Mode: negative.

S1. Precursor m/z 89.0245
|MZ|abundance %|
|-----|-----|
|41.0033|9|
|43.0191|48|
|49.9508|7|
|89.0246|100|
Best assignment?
Assigned ions: 43.0191 C2H3O-, 41.0033 C2HO-. Composition C3H5O3-; not identified further. tR 5.8 min. Collision energy 77.

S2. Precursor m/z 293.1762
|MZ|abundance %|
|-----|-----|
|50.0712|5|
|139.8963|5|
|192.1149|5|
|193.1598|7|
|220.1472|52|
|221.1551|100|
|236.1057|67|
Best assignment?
Fragment formulas: 221.1551 C14H21O2-, 193.1598 C13H21O-. Ion C17H25O4-; neutral C15H22O2, RDBE 5; structure open. tR 5.8 min. Collision energy 77.

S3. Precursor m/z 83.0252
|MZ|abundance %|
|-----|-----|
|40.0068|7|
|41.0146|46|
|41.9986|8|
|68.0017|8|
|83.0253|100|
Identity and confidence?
C3H3N2O-; most likely C3H4N2O as [M-H]-. No structure assigned. tR 5.8 min. Collision energy 77.
Ranked candidates for C3H4N2O [M-H]-: 43% N-cyanoacetamide, CC(=O)NC#N; 57% other

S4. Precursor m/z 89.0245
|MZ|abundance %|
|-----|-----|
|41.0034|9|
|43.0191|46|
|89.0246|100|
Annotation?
Fragment formulas: 43.0191 C2H3O-, 41.0034 C2HO-. Composition C3H5O3-; not identified further. tR 5.9 min. Collision energy 77.

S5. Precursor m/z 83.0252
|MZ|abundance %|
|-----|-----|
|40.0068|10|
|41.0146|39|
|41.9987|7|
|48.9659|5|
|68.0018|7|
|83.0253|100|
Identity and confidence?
Composition C3H3N2O-; not identified further. tR 5.9 min. Collision energy 77.

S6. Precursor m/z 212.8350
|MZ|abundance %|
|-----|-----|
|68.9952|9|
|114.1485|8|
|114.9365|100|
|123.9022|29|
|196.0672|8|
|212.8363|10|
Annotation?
Unassigned. tR 5.9 min. Collision energy 77.

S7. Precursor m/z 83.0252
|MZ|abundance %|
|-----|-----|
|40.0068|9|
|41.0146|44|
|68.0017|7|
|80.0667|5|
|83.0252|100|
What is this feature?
C3H3N2O-; most likely C3H4N2O as [M-H]-. No structure assigned. tR 6.0 min. Collision energy 77.
Ranked candidates for C3H4N2O [M-H]-: 43% N-cyanoacetamide, CC(=O)NC#N; 57% other

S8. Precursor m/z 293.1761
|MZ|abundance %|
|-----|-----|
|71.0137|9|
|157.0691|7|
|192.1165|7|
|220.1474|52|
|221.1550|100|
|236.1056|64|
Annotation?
No annotation. tR 6.0 min. Collision energy 77.

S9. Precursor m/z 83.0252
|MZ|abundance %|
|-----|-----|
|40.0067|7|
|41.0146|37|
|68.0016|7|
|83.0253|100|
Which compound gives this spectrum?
C3H3N2O-; most likely C3H4N2O as [M-H]-. No structure assigned. tR 6.0 min. Collision energy 77.
Ranked candidates for C3H4N2O [M-H]-: 43% N-cyanoacetamide, CC(=O)NC#N; 57% other

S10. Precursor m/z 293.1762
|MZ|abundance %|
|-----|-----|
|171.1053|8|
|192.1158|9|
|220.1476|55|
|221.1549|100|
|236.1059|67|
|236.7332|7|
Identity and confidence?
Level 4: C17H25O4-. tR 6.1 min. Collision energy 77.

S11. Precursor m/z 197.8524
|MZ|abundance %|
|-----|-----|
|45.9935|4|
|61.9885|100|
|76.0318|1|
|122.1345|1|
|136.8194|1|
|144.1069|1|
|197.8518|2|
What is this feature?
Not annotated. tR 6.1 min. Collision energy 77.

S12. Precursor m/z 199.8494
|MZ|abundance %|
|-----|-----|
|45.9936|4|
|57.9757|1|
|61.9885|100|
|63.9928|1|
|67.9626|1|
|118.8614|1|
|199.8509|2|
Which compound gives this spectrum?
Unknown. tR 6.1 min. Collision energy 77.

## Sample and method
Mass spectrometer: Thermo Orbitrap Exploris 240
This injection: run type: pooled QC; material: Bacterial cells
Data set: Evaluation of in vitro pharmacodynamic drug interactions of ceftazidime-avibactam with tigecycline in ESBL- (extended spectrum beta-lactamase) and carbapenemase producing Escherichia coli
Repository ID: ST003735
